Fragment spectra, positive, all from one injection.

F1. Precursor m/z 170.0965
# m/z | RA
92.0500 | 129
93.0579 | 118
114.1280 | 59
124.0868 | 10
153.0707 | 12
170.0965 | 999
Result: Ion formula C12H12N+; adduct and structure open. Likely class: Benzene and substituted derivatives. Confidence 1.00. RT 12.0 min.
Peaks: 170.0965 C12H12N+ (precursor) | 153.0707 C12H9+ (loss of NH3) | 93.0579 C6H7N+• | 92.0500 C6H6N+ (loss of C6H6)

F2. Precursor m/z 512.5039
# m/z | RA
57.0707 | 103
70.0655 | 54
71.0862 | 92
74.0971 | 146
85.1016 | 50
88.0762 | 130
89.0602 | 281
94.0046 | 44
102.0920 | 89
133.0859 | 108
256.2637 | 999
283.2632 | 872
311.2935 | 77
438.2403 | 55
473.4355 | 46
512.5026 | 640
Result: Ion formula C32H66NO3+; adduct and structure open. Confidence 0.99. RT 12.0 min.
Peaks: 512.5026 C32H66NO3+ (precursor) | 283.2632 C18H35O2+ | 256.2637 C16H34NO+ | 102.0920 C5H12NO+ | 88.0762 C4H10NO+ | 85.1016 C6H13+ | 74.0971 C4H12N+ | 71.0862 C5H11+ | 70.0655 C4H8N+ | 57.0707 C4H9+

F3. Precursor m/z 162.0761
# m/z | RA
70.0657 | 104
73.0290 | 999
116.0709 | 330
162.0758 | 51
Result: Ion formula C6H12NO4+; adduct and structure open. Confidence 0.99. RT 12.0 min.
Peaks: 162.0758 C6H12NO4+ (precursor) | 116.0709 C5H10NO2+ (loss of CH2O2) | 73.0290 C3H5O2+ (loss of C3H7NO2) | 70.0657 C4H8N+ (loss of C2H4O4)

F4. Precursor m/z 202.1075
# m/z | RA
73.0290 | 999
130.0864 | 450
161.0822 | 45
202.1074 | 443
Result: Ion formula C9H16NO4+; adduct and structure open. Likely class: Carboxylic acids and derivatives. Confidence 0.99. RT 12.0 min.
Peaks: 202.1074 C9H16NO4+ (precursor) | 161.0822 C7H13O4+ (loss of C2H3N) | 130.0864 C6H12NO2+ (loss of C3H4O2) | 73.0290 C3H5O2+

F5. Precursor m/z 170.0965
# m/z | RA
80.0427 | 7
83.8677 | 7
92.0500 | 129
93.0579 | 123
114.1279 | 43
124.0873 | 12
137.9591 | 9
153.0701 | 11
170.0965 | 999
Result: Ion formula C12H12N+; adduct and structure open. Likely class: Benzene and substituted derivatives. Confidence 1.00. RT 12.1 min.
Peaks: 170.0965 C12H12N+ (precursor) | 153.0701 C12H9+ (loss of NH3) | 93.0579 C6H7N+• | 92.0500 C6H6N+ (loss of C6H6)

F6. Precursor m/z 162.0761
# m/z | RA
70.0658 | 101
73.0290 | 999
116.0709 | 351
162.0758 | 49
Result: Ion formula C6H12NO4+; adduct and structure open. Confidence 0.99. RT 12.1 min.
Peaks: 162.0758 C6H12NO4+ (precursor) | 116.0709 C5H10NO2+ (loss of CH2O2) | 73.0290 C3H5O2+ (loss of C3H7NO2) | 70.0658 C4H8N+ (loss of C2H4O4)

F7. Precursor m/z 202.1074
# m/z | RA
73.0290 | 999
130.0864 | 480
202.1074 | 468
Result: Ion formula C9H16NO4+; adduct and structure open. Likely class: Carboxylic acids and derivatives. Confidence 0.99. RT 12.1 min.
Peaks: 202.1074 C9H16NO4+ (precursor) | 130.0864 C6H12NO2+ (loss of C3H4O2) | 73.0290 C3H5O2+

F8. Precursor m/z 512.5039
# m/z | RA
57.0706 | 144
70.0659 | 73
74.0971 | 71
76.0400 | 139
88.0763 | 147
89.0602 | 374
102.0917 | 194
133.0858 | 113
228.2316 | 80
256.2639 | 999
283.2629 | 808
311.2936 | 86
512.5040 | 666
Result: Ion formula C32H66NO3+; adduct and structure open. Confidence 0.99. RT 12.1 min.
Peaks: 512.5040 C32H66NO3+ (precursor) | 256.2639 C16H34NO+ | 102.0917 C5H12NO+ | 88.0763 C4H10NO+ | 76.0400 C2H6NO2+ | 74.0971 C4H12N+ | 70.0659 C4H8N+ | 57.0706 C4H9+

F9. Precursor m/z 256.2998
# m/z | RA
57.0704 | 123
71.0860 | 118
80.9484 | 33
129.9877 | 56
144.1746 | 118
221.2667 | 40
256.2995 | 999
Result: Ion formula C17H38N+; adduct and structure open. Likely class: Organonitrogen compounds. Confidence 1.00. RT 12.1 min.
Peaks: 256.2995 C17H38N+ (precursor) | 144.1746 C9H22N+ | 71.0860 C5H11+ | 57.0704 C4H9+

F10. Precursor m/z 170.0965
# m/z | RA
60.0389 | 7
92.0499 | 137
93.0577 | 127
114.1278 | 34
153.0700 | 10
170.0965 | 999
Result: Ion formula C12H12N+; adduct and structure open. Likely class: Benzene and substituted derivatives. Confidence 1.00. RT 12.2 min.
Peaks: 170.0965 C12H12N+ (precursor) | 153.0700 C12H9+ (loss of NH3) | 93.0577 C6H7N+• | 92.0499 C6H6N+ (loss of C6H6)

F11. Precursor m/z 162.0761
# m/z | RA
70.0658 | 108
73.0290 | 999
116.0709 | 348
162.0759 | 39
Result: Ion formula C6H12NO4+; adduct and structure open. Confidence 0.99. RT 12.2 min.
Peaks: 162.0759 C6H12NO4+ (precursor) | 116.0709 C5H10NO2+ (loss of CH2O2) | 73.0290 C3H5O2+ (loss of C3H7NO2) | 70.0658 C4H8N+ (loss of C2H4O4)

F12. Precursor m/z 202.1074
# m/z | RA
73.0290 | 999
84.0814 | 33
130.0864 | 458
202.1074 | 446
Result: Ion formula C9H16NO4+; adduct and structure open. Likely class: Carboxylic acids and derivatives. Confidence 0.99. RT 12.2 min.
Peaks: 202.1074 C9H16NO4+ (precursor) | 130.0864 C6H12NO2+ (loss of C3H4O2) | 73.0290 C3H5O2+

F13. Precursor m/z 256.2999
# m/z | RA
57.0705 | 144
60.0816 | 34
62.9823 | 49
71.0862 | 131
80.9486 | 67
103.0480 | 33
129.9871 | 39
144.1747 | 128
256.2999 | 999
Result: Ion formula C17H38N+; adduct and structure open. Likely class: Organonitrogen compounds. Confidence 1.00. RT 12.2 min.
Peaks: 256.2999 C17H38N+ (precursor) | 144.1747 C9H22N+ | 71.0862 C5H11+ | 60.0816 C3H10N+ | 57.0705 C4H9+

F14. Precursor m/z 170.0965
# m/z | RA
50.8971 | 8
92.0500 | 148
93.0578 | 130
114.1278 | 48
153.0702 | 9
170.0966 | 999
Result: Ion formula C12H12N+; adduct and structure open. Likely class: Benzene and substituted derivatives. Confidence 1.00. RT 12.2 min.
Peaks: 170.0966 C12H12N+ (precursor) | 153.0702 C12H9+ (loss of NH3) | 93.0578 C6H7N+• | 92.0500 C6H6N+ (loss of C6H6)

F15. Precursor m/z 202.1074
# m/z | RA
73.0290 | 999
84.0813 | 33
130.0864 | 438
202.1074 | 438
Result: Ion formula C9H16NO4+; adduct and structure open. Likely class: Carboxylic acids and derivatives. Confidence 0.99. RT 12.3 min.
Peaks: 202.1074 C9H16NO4+ (precursor) | 130.0864 C6H12NO2+ (loss of C3H4O2) | 73.0290 C3H5O2+

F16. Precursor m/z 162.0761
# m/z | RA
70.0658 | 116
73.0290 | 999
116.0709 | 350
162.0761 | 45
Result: Ion formula C6H12NO4+; adduct and structure open. Confidence 0.99. RT 12.3 min.
Peaks: 162.0761 C6H12NO4+ (precursor) | 116.0709 C5H10NO2+ (loss of CH2O2) | 73.0290 C3H5O2+ (loss of C3H7NO2) | 70.0658 C4H8N+ (loss of C2H4O4)

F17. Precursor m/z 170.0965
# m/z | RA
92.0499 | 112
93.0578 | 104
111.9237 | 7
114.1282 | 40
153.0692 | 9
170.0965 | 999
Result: Ion formula C12H12N+; adduct and structure open. Likely class: Benzene and substituted derivatives. Confidence 1.00. RT 12.3 min.
Peaks: 170.0965 C12H12N+ (precursor) | 93.0578 C6H7N+• | 92.0499 C6H6N+ (loss of C6H6)

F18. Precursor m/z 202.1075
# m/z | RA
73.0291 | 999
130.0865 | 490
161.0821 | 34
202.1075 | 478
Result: Ion formula C9H16NO4+; adduct and structure open. Likely class: Carboxylic acids and derivatives. Confidence 0.99. RT 12.4 min.
Peaks: 202.1075 C9H16NO4+ (precursor) | 130.0865 C6H12NO2+ (loss of C3H4O2) | 73.0291 C3H5O2+

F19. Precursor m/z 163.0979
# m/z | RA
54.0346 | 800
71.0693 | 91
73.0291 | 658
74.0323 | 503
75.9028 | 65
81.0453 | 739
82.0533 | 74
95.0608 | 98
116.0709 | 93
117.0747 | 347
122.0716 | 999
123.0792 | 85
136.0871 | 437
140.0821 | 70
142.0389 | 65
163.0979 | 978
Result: Ion formula C8H11N4+; adduct and structure open. Confidence 0.99. RT 12.4 min.
Peaks: 163.0979 C8H11N4+ (precursor) | 136.0871 C7H10N3+ (loss of HCN) | 122.0716 C6H8N3+ (loss of C2H3N) | 95.0608 C5H7N2+ (loss of C3H4N2) | 81.0453 C4H5N2+ (loss of C4H6N2) | 54.0346 C3H4N+

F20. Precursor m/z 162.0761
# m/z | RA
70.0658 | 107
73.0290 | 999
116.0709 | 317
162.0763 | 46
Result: Ion formula C6H12NO4+; adduct and structure open. Confidence 0.99. RT 12.4 min.
Peaks: 162.0763 C6H12NO4+ (precursor) | 116.0709 C5H10NO2+ (loss of CH2O2) | 73.0290 C3H5O2+ (loss of C3H7NO2) | 70.0658 C4H8N+ (loss of C2H4O4)

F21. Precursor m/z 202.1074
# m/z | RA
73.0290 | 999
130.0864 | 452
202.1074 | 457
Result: Ion formula C9H16NO4+; adduct and structure open. Likely class: Carboxylic acids and derivatives. Confidence 0.99. RT 12.5 min.
Peaks: 202.1074 C9H16NO4+ (precursor) | 130.0864 C6H12NO2+ (loss of C3H4O2) | 73.0290 C3H5O2+

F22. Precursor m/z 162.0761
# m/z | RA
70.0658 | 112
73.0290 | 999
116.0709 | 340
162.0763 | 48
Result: Ion formula C6H12NO4+; adduct and structure open. Confidence 0.99. RT 12.5 min.
Peaks: 162.0763 C6H12NO4+ (precursor) | 116.0709 C5H10NO2+ (loss of CH2O2) | 73.0290 C3H5O2+ (loss of C3H7NO2) | 70.0658 C4H8N+ (loss of C2H4O4)

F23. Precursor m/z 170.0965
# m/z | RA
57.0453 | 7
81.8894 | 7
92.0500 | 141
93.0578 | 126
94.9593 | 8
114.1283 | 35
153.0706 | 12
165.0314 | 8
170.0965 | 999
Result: Ion formula C12H12N+; adduct and structure open. Likely class: Benzene and substituted derivatives. Confidence 1.00. RT 12.5 min.
Peaks: 170.0965 C12H12N+ (precursor) | 153.0706 C12H9+ (loss of NH3) | 93.0578 C6H7N+• | 92.0500 C6H6N+ (loss of C6H6)

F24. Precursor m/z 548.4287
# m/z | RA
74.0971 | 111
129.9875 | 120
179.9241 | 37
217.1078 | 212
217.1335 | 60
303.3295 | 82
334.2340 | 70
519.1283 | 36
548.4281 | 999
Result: Likely formula C31H59NO5 ([M+Na]+, ion C31H59NNaO5+). Likely class: Carboxylic acids and derivatives. Another ion of the same compound would help confirm this. Confidence 0.92. RT 12.5 min.
Peaks: 548.4281 C31H59NNaO5+ (precursor) | 217.1078 C10H17O5+ | 74.0971 C4H12N+

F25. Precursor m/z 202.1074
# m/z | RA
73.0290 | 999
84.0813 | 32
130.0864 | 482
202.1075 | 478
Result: Ion formula C9H16NO4+; adduct and structure open. Likely class: Carboxylic acids and derivatives. Confidence 0.99. RT 12.6 min.
Peaks: 202.1075 C9H16NO4+ (precursor) | 130.0864 C6H12NO2+ (loss of C3H4O2) | 73.0290 C3H5O2+

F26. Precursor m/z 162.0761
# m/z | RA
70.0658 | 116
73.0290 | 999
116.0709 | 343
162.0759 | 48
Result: Ion formula C6H12NO4+; adduct and structure open. Confidence 0.99. RT 12.6 min.
Peaks: 162.0759 C6H12NO4+ (precursor) | 116.0709 C5H10NO2+ (loss of CH2O2) | 73.0290 C3H5O2+ (loss of C3H7NO2) | 70.0658 C4H8N+ (loss of C2H4O4)

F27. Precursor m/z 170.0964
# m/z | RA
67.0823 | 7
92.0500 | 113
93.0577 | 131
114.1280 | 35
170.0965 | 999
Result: Ion formula C12H12N+; adduct and structure open. Likely class: Benzene and substituted derivatives. Confidence 1.00. RT 12.6 min.
Peaks: 170.0965 C12H12N+ (precursor) | 93.0577 C6H7N+• | 92.0500 C6H6N+ (loss of C6H6)

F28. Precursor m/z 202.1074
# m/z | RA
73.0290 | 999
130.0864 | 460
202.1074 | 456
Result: Ion formula C9H16NO4+; adduct and structure open. Likely class: Carboxylic acids and derivatives. Confidence 0.99. RT 12.7 min.
Peaks: 202.1074 C9H16NO4+ (precursor) | 130.0864 C6H12NO2+ (loss of C3H4O2) | 73.0290 C3H5O2+

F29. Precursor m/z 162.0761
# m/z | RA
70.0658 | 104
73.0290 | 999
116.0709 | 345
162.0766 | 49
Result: Ion formula C6H12NO4+; adduct and structure open. Confidence 0.99. RT 12.7 min.
Peaks: 162.0766 C6H12NO4+ (precursor) | 116.0709 C5H10NO2+ (loss of CH2O2) | 73.0290 C3H5O2+ (loss of C3H7NO2) | 70.0658 C4H8N+ (loss of C2H4O4)

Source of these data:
Source given for the study: environmental samples
Acquired on: Q Exactive HF
Preparation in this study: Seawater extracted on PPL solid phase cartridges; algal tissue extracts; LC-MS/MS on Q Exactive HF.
Water position: Mid_water
Setting: kelp forest site 2
Extract: PPL solid phase extraction
Material: seawater dissolved organic matter
Study: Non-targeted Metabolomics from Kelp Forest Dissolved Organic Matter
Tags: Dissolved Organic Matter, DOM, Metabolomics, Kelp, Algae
